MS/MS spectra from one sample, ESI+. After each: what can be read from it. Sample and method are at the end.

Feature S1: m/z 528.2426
mz 73.0292 abund 4 C3H5O2+
mz 85.0290 abund 4
mz 109.1019 abund 3
mz 123.1171 abund 4
mz 127.1119 abund 12 C8H15O+
mz 131.0493 abund 4 C9H7O+
mz 137.0598 abund 32 C8H9O2+
mz 149.0601 abund 5 C9H9O2+
mz 151.0755 abund 37 C9H11O2+
mz 161.0600 abund 20 C10H9O2+
mz 162.0680 abund 3
mz 163.0756 abund 31 C10H11O2+
mz 169.1226 abund 32 C10H17O2+
mz 175.0753 abund 6 C11H11O2+
mz 177.0914 abund 6 C11H13O2+
mz 179.0703 abund 6 C10H11O3+
mz 181.0866 abund 11 C10H13O3+
mz 189.0912 abund 30 C12H13O2+
mz 191.0701 abund 6 C11H11O3+
mz 207.1019 abund 100 C12H15O3+
mz 219.1018 abund 6 C13H15O3+
mz 255.1003 abund 6
mz 263.0913 abund 5 C14H15O5+
mz 285.1124 abund 9 C17H17O4+
mz 287.1281 abund 47 C17H19O4+
mz 299.1284 abund 7
mz 301.1421 abund 3
mz 311.1274 abund 12
mz 313.1432 abund 30
mz 325.1433 abund 5
mz 331.1537 abund 66 C19H23O5+ loss of C6H15NO6
mz 334.6845 abund 3
mz 334.7187 abund 5
mz 334.7523 abund 4
mz 343.1534 abund 6
mz 431.0608 abund 3
Assignment: Likely formula C25H34O11 ([M+NH4]+, ion C25H38NO11+). Estimated probability 0.99. tR 242 s.

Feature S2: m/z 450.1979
mz 55.0187 abund 3 C3H3O+
mz 57.0343 abund 6 C3H5O+
mz 61.0292 abund 5 C2H5O2+
mz 69.0343 abund 6 C4H5O+
mz 73.0291 abund 27 C3H5O2+
mz 85.0290 abund 37 C4H5O2+
mz 87.0447 abund 2 C4H7O2+
mz 91.0396 abund 2 C3H7O3+
mz 97.0289 abund 27 C5H5O2+
mz 99.0446 abund 3 C5H7O2+
mz 103.0395 abund 2
mz 107.0495 abund 9 C7H7O+
mz 109.0290 abund 2 C6H5O2+
mz 115.0393 abund 28 C5H7O3+
mz 127.0392 abund 20 C6H7O3+
mz 132.0657 abund 2
mz 133.0497 abund 41 C5H9O4+
mz 139.0755 abund 100 C8H11O2+
mz 144.0656 abund 2
mz 145.0497 abund 38 C6H9O4+
mz 150.0765 abund 6
mz 151.0756 abund 5
mz 162.0762 abund 2
mz 163.0605 abund 8 C6H11O5+
mz 163.0753 abund 1
mz 175.0753 abund 2
mz 180.0869 abund 3
mz 193.0495 abund 1 C10H9O4+
mz 199.0603 abund 2 C9H11O5+
mz 217.0861 abund 2
mz 223.0612 abund 3 C11H11O5+
mz 235.0969 abund 3
mz 241.0708 abund 6 C11H13O6+
mz 253.1059 abund 3
mz 259.0811 abund 5 C11H15O7+ loss of C8H17NO4
mz 295.1023 abund 2 C11H19O9+ loss of C8H13NO2
Assignment: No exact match. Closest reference: Gaultherin, COC(=O)c1ccccc1OC1OC(COC2OCC(O)C(O)C2O)C(O)C(O)C1O ([M+NH4]+ 464.1763), shifted by -13.9793 (+H2 -O). That gives C19H28O11 ([M+NH4]+). Suggests a carbonyl reduced to CH2. Treat the relationship as a lead only. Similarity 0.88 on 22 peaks. tR 247 s.

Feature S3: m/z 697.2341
mz 125.0598 abund 2
mz 145.0285 abund 2
mz 151.0391 abund 1
mz 177.0547 abund 100 C10H9O3+
mz 179.0701 abund 2
mz 195.0648 abund 2
mz 197.0809 abund 15 C10H13O4+
mz 321.0971 abund 9 C16H17O7+
mz 339.1075 abund 17 C16H19O8+
Assignment: The ion is C32H41O17+. Estimated probability 0.97. tR 249 s.

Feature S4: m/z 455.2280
mz 69.0341 abund 2
mz 85.0290 abund 9 C4H5O2+
mz 87.0448 abund 1
mz 95.0863 abund 1
mz 97.0291 abund 3
mz 97.0657 abund 1
mz 119.0859 abund 6 C9H11+
mz 121.1015 abund 2
mz 123.0807 abund 3
mz 127.0393 abund 4
mz 133.0649 abund 2
mz 145.0497 abund 4
mz 147.0810 abund 2
mz 149.0960 abund 2
mz 159.0807 abund 2
mz 162.1042 abund 3
mz 171.1171 abund 3
mz 173.0963 abund 3
mz 187.1485 abund 1
mz 211.1484 abund 8 C16H19+
mz 229.1589 abund 39 C16H21O+
mz 231.1747 abund 1
mz 239.1433 abund 1
mz 247.1694 abund 7 C16H23O2+
mz 257.1538 abund 3
mz 275.1643 abund 100 C17H23O3+ loss of C6H12O6
mz 293.1749 abund 23 C17H25O4+ loss of C6H10O5
mz 391.2114 abund 2
Assignment: Likely formula C23H34O9 ([M+H]+, ion C23H35O9+). Estimated probability 0.93. tR 252 s.

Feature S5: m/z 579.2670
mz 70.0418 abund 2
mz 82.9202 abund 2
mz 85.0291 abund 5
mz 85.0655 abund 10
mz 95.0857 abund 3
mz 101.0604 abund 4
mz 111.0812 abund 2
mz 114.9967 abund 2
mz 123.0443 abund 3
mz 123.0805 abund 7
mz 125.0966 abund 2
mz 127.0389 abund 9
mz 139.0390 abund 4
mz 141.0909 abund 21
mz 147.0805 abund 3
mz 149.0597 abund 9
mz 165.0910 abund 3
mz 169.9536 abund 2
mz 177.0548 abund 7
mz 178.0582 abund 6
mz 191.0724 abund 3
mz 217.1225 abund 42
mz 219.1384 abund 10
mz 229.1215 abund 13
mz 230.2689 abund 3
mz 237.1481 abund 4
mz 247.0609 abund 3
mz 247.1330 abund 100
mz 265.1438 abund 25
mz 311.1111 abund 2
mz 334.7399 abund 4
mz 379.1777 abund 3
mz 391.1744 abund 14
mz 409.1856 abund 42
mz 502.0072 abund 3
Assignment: Unassigned. tR 256 s.

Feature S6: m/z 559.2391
mz 81.0344 abund 2
mz 85.0292 abund 2
mz 85.0655 abund 5 C5H9O+
mz 97.0289 abund 2
mz 101.0602 abund 5 C5H9O2+
mz 109.0290 abund 2
mz 111.0808 abund 5 C7H11O+
mz 123.0811 abund 2
mz 127.0390 abund 4
mz 131.0863 abund 2
mz 137.0599 abund 3
mz 145.0650 abund 19 C10H9O+
mz 147.0440 abund 20 C9H7O2+
mz 151.0412 abund 2
mz 159.0654 abund 2
mz 163.0757 abund 2
mz 165.0551 abund 4 C9H9O3+
mz 189.1269 abund 2
mz 199.1117 abund 3
mz 217.1224 abund 24 C14H17O2+
mz 227.1064 abund 6 C15H15O2+
mz 229.1227 abund 3
mz 245.1174 abund 100 C15H17O3+
mz 247.1326 abund 4 C15H19O3+
mz 257.1397 abund 2
mz 263.1282 abund 9 C15H19O4+
mz 291.0881 abund 4
mz 307.1159 abund 2
mz 309.0963 abund 12 C15H17O7+
mz 334.7285 abund 2
mz 378.7550 abund 2
mz 389.1596 abund 13
mz 397.1253 abund 3
mz 407.1705 abund 22 C21H27O8+ loss of C5H12O5
mz 409.1845 abund 2
mz 541.2297 abund 2
Assignment: The ion is C26H39O13+. Estimated probability 0.99. tR 273 s.

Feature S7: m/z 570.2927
mz 51.0397 abund 24
mz 85.0290 abund 78 C4H5O2+
mz 129.0549 abund 47 C6H9O3+
mz 137.0600 abund 98 C8H9O2+
mz 163.0756 abund 50 C10H11O2+
mz 165.0908 abund 68 C10H13O2+
mz 175.0754 abund 33 C11H11O2+
mz 191.0704 abund 75 C11H11O3+
mz 207.1020 abund 100 C12H15O3+
mz 217.0852 abund 42 C13H13O3+
mz 219.1020 abund 32 C13H15O3+
mz 221.0807 abund 38 C12H13O4+
mz 233.0812 abund 50 C13H13O4+
mz 249.1113 abund 30 C14H17O4+
mz 259.0971 abund 30 C15H15O4+
mz 277.1059 abund 51 C15H17O5+
mz 281.1371 abund 26
mz 295.1202 abund 41 C18H17NO3+•
mz 299.1302 abund 37 C21H17NO+•
mz 302.1202 abund 85
mz 307.1178 abund 42 C16H19O6+
mz 308.1033 abund 61 C19H16O4+•
mz 331.1535 abund 60 C19H23O5+
mz 332.1181 abund 29 C10H22NO11+
Assignment: The ion is C28H44NO11+. Estimated probability 0.94. tR 275 s.

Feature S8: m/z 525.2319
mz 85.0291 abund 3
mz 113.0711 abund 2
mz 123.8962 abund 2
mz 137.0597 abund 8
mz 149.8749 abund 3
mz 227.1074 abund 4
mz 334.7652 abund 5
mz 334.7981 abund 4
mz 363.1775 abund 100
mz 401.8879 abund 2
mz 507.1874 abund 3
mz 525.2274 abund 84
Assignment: Unknown. tR 281 s.

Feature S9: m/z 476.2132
mz 55.0187 abund 3 C3H3O+
mz 57.0343 abund 8 C3H5O+
mz 61.0292 abund 5 C2H5O2+
mz 69.0343 abund 8 C4H5O+
mz 73.0291 abund 32 C3H5O2+
mz 85.0290 abund 51 C4H5O2+
mz 87.0447 abund 3 C4H7O2+
mz 91.0396 abund 3 C3H7O3+
mz 97.0289 abund 34 C5H5O2+
mz 99.0444 abund 3 C5H7O2+
mz 103.0396 abund 3 C4H7O3+
mz 105.0702 abund 2 C8H9+
mz 109.0288 abund 3 C6H5O2+
mz 115.0393 abund 32 C5H7O3+
mz 124.0523 abund 2
mz 127.0392 abund 25 C6H7O3+
mz 132.0656 abund 3 C5H10NO3+
mz 133.0497 abund 55 C5H9O4+
mz 137.0598 abund 11
mz 144.0655 abund 2
mz 145.0497 abund 41 C6H9O4+
mz 150.0763 abund 7 C5H12NO4+
mz 162.0764 abund 2
mz 163.0601 abund 10 C6H11O5+
mz 165.0912 abund 100 C10H13O2+
mz 180.0868 abund 4 C6H14NO5+
mz 189.0908 abund 2 C12H13O2+
mz 193.0495 abund 2
mz 199.0602 abund 2 C9H11O5+
mz 201.0908 abund 2 C13H13O2+
mz 217.0701 abund 2 C9H13O6+
mz 223.0594 abund 5 C11H11O5+
mz 241.0706 abund 7 C11H13O6+
mz 243.1022 abund 3 C15H15O3+
mz 259.0823 abund 5 C11H15O7+
mz 261.1119 abund 3 C15H17O4+
Assignment: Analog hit: Phenylethyl primeveroside | OC1COC(OCC2OC(OCCc3ccccc3)C(O)C(O)C2O)C(O)C1O | [M+NH4]+ | delta +42.0106 | +C2H2O. Likely C21H30O11, observed as [M+NH4]+. The formula is firmer than the structure. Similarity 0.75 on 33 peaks. tR 285 s.

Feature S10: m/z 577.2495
mz 57.0707 abund 2
mz 69.0343 abund 2
mz 85.0653 abund 8 C5H9O+
mz 87.0446 abund 2
mz 93.0704 abund 2
mz 97.0290 abund 2
mz 99.0446 abund 2
mz 105.0704 abund 6 C8H9+
mz 109.0288 abund 2
mz 115.0392 abund 8 C5H7O3+
mz 121.1014 abund 13 C9H13+
mz 127.0394 abund 5 C6H7O3+
mz 127.0751 abund 2
mz 139.0755 abund 2
mz 147.0806 abund 2
mz 149.0963 abund 4
mz 151.0390 abund 2
mz 167.1070 abund 3
mz 189.1277 abund 3
mz 205.1589 abund 12 C14H21O+
mz 217.1226 abund 16 C14H17O2+
mz 219.1392 abund 3
mz 233.1537 abund 20 C15H21O2+
mz 235.1330 abund 25 C14H19O3+
mz 245.1172 abund 29 C15H17O3+
mz 247.1330 abund 3
mz 251.1635 abund 3
mz 263.1279 abund 100 C15H19O4+
mz 281.1385 abund 31 C15H21O5+
mz 361.1640 abund 2
mz 377.1969 abund 2
mz 379.1748 abund 4
mz 389.1581 abund 3
mz 395.2060 abund 3
mz 407.1702 abund 12
mz 425.1799 abund 8 C21H29O9+ loss of C5H12O5
Assignment: The ion is C26H41O14+. Estimated probability 0.93. tR 286 s.

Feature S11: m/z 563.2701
mz 55.0551 abund 2
mz 83.0498 abund 6 C5H7O+
mz 85.0289 abund 3
mz 85.0654 abund 17 C5H9O+
mz 93.0704 abund 3
mz 97.0291 abund 3
mz 99.0809 abund 2
mz 101.0601 abund 12 C5H9O2+
mz 105.0703 abund 4
mz 109.0286 abund 2
mz 111.0808 abund 4 C7H11O+
mz 121.1015 abund 20 C9H13+
mz 127.0392 abund 4 C6H7O3+
mz 145.1015 abund 3
mz 149.0963 abund 8 C10H13O+
mz 151.0751 abund 3
mz 165.0907 abund 3
mz 175.1485 abund 4
mz 185.1325 abund 8 C14H17+
mz 191.1437 abund 3
mz 193.0857 abund 5 C11H13O3+
mz 203.1432 abund 34 C14H19O+
mz 213.1277 abund 3
mz 219.1381 abund 4 C14H19O2+
mz 221.1537 abund 52 C14H21O2+
mz 231.1380 abund 47 C15H19O2+
mz 247.1332 abund 3
mz 249.1486 abund 100 C15H21O3+
mz 263.1273 abund 3
mz 265.1436 abund 6 C15H21O4+
mz 267.1593 abund 23 C15H23O4+
mz 291.1595 abund 3
mz 375.1801 abund 7
mz 383.2074 abund 3
mz 393.1909 abund 46
mz 411.2014 abund 37 C21H31O8+ loss of C5H12O5
Assignment: Likely formula C26H42O13 ([M+H]+, ion C26H43O13+). Estimated probability 0.91. tR 290 s.

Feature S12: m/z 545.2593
mz 69.0342 abund 7 C4H5O+
mz 81.0342 abund 5 C5H5O+
mz 83.0497 abund 21 C5H7O+
mz 85.0653 abund 12 C5H9O+
mz 93.0703 abund 3
mz 97.0289 abund 4
mz 99.0445 abund 8 C5H7O2+
mz 101.0603 abund 5 C5H9O2+
mz 105.0703 abund 5 C8H9+
mz 109.0288 abund 3
mz 111.0808 abund 36 C7H11O+
mz 117.0551 abund 4
mz 121.1014 abund 15 C9H13+
mz 127.0395 abund 6 C6H7O3+
mz 129.0699 abund 3
mz 133.0650 abund 10 C9H9O+
mz 133.1014 abund 4
mz 143.0854 abund 3
mz 145.0493 abund 5 C6H9O4+
mz 145.1013 abund 7 C11H13+
mz 149.0963 abund 4
mz 175.1481 abund 10 C13H19+
mz 185.1326 abund 17 C14H17+
mz 203.1432 abund 84 C14H19O+
mz 213.1274 abund 4 C15H17O+
mz 221.1536 abund 48 C14H21O2+
mz 231.1380 abund 100 C15H19O2+
mz 249.1485 abund 84 C15H21O3+
mz 267.1574 abund 4
mz 365.1957 abund 3
mz 375.1795 abund 9
mz 383.2061 abund 6 C20H31O7+ loss of C6H10O5
mz 393.1908 abund 32 C21H29O7+ loss of C5H12O5
mz 411.2006 abund 4 C21H31O8+ loss of C5H10O4
mz 527.2501 abund 11 C26H39O11+ loss of H2O
mz 545.2647 abund 7 C26H41O12+ (precursor)
Assignment: The ion is C26H41O12+. Estimated probability 1.00. tR 295 s.

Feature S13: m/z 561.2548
mz 97.0288 abund 2
mz 105.0703 abund 3
mz 109.0290 abund 1
mz 115.0393 abund 5 C5H7O3+
mz 121.1015 abund 8 C9H13+
mz 127.0392 abund 3
mz 139.0753 abund 1
mz 149.0961 abund 3
mz 155.0703 abund 1
mz 167.1068 abund 3
mz 189.1279 abund 2
mz 205.1584 abund 3
mz 217.1223 abund 13 C14H17O2+
mz 231.1376 abund 1
mz 233.1540 abund 5 C15H21O2+
mz 235.1329 abund 23 C14H19O3+
mz 245.1173 abund 29 C15H17O3+
mz 263.1279 abund 100 C15H19O4+
mz 281.1384 abund 48 C15H21O5+
mz 361.1645 abund 2
mz 371.1510 abund 1
mz 379.1754 abund 5 C20H27O7+ loss of C6H14O6
mz 389.1593 abund 5
mz 395.2047 abund 1
mz 407.1703 abund 20
mz 425.1806 abund 15 C21H29O9+ loss of C5H12O4
Assignment: Likely formula C26H40O13 ([M+H]+, ion C26H41O13+). Estimated probability 0.93. tR 295 s.

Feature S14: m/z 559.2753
mz 69.0342 abund 5 C4H5O+
mz 83.0498 abund 21 C5H7O+
mz 85.0654 abund 13 C5H9O+
mz 93.0704 abund 4 C7H9+
mz 95.0496 abund 6 C6H7O+
mz 97.0288 abund 3
mz 101.0602 abund 7 C5H9O2+
mz 105.0702 abund 7 C8H9+
mz 111.0808 abund 29 C7H11O+
mz 113.0600 abund 16 C6H9O2+
mz 121.1015 abund 20 C9H13+
mz 127.0391 abund 7 C6H7O3+
mz 131.0704 abund 9 C6H11O3+
mz 133.0650 abund 8 C9H9O+
mz 133.1012 abund 4
mz 143.0857 abund 5 C11H11+
mz 145.1013 abund 7 C11H13+
mz 147.1168 abund 4
mz 149.0810 abund 4
mz 149.0960 abund 5 C10H13O+
mz 175.1481 abund 10 C13H19+
mz 185.1326 abund 22 C14H17+
mz 191.1434 abund 4
mz 203.1432 abund 92 C14H19O+
mz 213.1274 abund 5 C15H17O+
mz 217.1222 abund 6 C14H17O2+
mz 221.1537 abund 61 C14H21O2+
mz 231.1380 abund 86 C15H19O2+
mz 249.1486 abund 100 C15H21O3+
mz 267.1591 abund 6 C15H23O4+
mz 293.1139 abund 6
mz 375.1803 abund 7
mz 393.1909 abund 32 C21H29O7+ loss of C6H14O5
mz 397.2206 abund 5 C21H33O7+ loss of C6H10O5
mz 411.2003 abund 6 C21H31O8+ loss of C6H12O4
mz 541.2652 abund 12 C27H41O11+ loss of H2O
Assignment: The ion is C27H43O12+. Estimated probability 0.96. tR 299 s.

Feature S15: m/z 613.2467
mz 203.0529 abund 2 C6H12NaO6+
mz 203.1023 abund 1
mz 249.1482 abund 1
mz 289.1426 abund 1
mz 433.1836 abund 38 C21H30NaO8+ loss of C6H12O6
mz 451.1941 abund 15 C21H32NaO9+ loss of C6H10O5
mz 451.2582 abund 1
mz 595.2355 abund 2
mz 613.2466 abund 100 C27H42NaO14+ (precursor)
Assignment: Likely formula C27H42O14 ([M+Na]+, ion C27H42NaO14+). Class: Prenol lipids. Estimated probability 0.99. tR 299 s.

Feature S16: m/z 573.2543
mz 83.0498 abund 3
mz 85.0290 abund 4 C4H5O2+
mz 85.0654 abund 9 C5H9O+
mz 93.0705 abund 3
mz 97.0289 abund 5 C5H5O2+
mz 99.0447 abund 3
mz 101.0602 abund 6 C5H9O2+
mz 105.0703 abund 2
mz 109.0288 abund 4
mz 111.0809 abund 4
mz 121.1014 abund 13 C9H13+
mz 127.0391 abund 7 C6H7O3+
mz 143.0857 abund 2
mz 145.0494 abund 5 C6H9O4+
mz 145.1012 abund 3
mz 147.0806 abund 1
mz 149.0963 abund 4
mz 151.0751 abund 2
mz 175.1481 abund 5 C13H19+
mz 185.1326 abund 10 C14H17+
mz 191.1435 abund 3
mz 193.0865 abund 2
mz 203.1432 abund 38 C14H19O+
mz 213.1274 abund 2
mz 219.1377 abund 2
mz 221.1537 abund 43 C14H21O2+
mz 231.1380 abund 29 C15H19O2+
mz 249.1485 abund 100 C15H21O3+
mz 267.1591 abund 16 C15H23O4+
mz 291.1588 abund 2
mz 357.1692 abund 2
mz 375.1803 abund 5 C21H27O6+ loss of C6H14O7
mz 393.1907 abund 28 C21H29O7+ loss of C6H12O6
mz 411.2014 abund 63 C21H31O8+ loss of C6H10O5
mz 555.2474 abund 2
mz 573.2498 abund 12 C27H41O13+ (precursor)
Assignment: The ion is C27H41O13+. Estimated probability 0.95. tR 299 s.

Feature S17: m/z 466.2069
mz 84.0450 abund 65 C4H6NO+
mz 85.0289 abund 3
mz 87.0449 abund 2
mz 93.0704 abund 3
mz 103.0394 abund 3
mz 105.0702 abund 9 C8H9+
mz 108.0448 abund 4
mz 109.0289 abund 2
mz 115.0393 abund 11 C5H7O3+
mz 121.1015 abund 18 C9H13+
mz 126.0552 abund 48 C6H8NO2+
mz 127.0393 abund 1
mz 139.0754 abund 4
mz 143.0856 abund 1
mz 149.0960 abund 4
mz 150.0550 abund 6 C8H8NO2+
mz 155.0702 abund 4
mz 168.0655 abund 6 C8H10NO3+
mz 186.0764 abund 6 C8H12NO4+
mz 189.1275 abund 7 C13H17O+
mz 204.0869 abund 6 C8H14NO5+
mz 217.1224 abund 27 C14H17O2+
mz 235.1329 abund 32 C14H19O3+
mz 245.1173 abund 32 C15H17O3+
mz 263.1279 abund 100 C15H19O4+
mz 277.1430 abund 2
mz 281.1386 abund 19 C15H21O5+ loss of C8H11NO4
mz 323.1493 abund 4
mz 337.1652 abund 5 C18H25O6+ loss of C5H7NO3
mz 365.1596 abund 12 C19H25O7+ loss of C4H7NO2
mz 383.1687 abund 2
mz 388.1759 abund 4 C21H26NO6+ loss of C2H6O3
mz 402.1919 abund 2
mz 430.1854 abund 2
mz 448.1974 abund 21 C23H30NO8+ loss of H2O
mz 466.2049 abund 77 C23H32NO9+ (precursor)
Assignment: The ion is C23H32NO9+. Estimated probability 0.93. tR 302 s.

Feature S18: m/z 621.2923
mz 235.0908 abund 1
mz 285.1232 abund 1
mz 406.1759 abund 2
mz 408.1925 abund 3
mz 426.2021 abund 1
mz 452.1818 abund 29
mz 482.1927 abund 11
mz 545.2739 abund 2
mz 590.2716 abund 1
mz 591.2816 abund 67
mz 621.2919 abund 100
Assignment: No confident match or formula. tR 304 s.

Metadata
Species: Pinus banksiana
MS platform: Orbitrap Fusion
Setting: botanical garden, adult live plants
Material: stem
Title: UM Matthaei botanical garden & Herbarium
Keywords: Plant peptides
Accession: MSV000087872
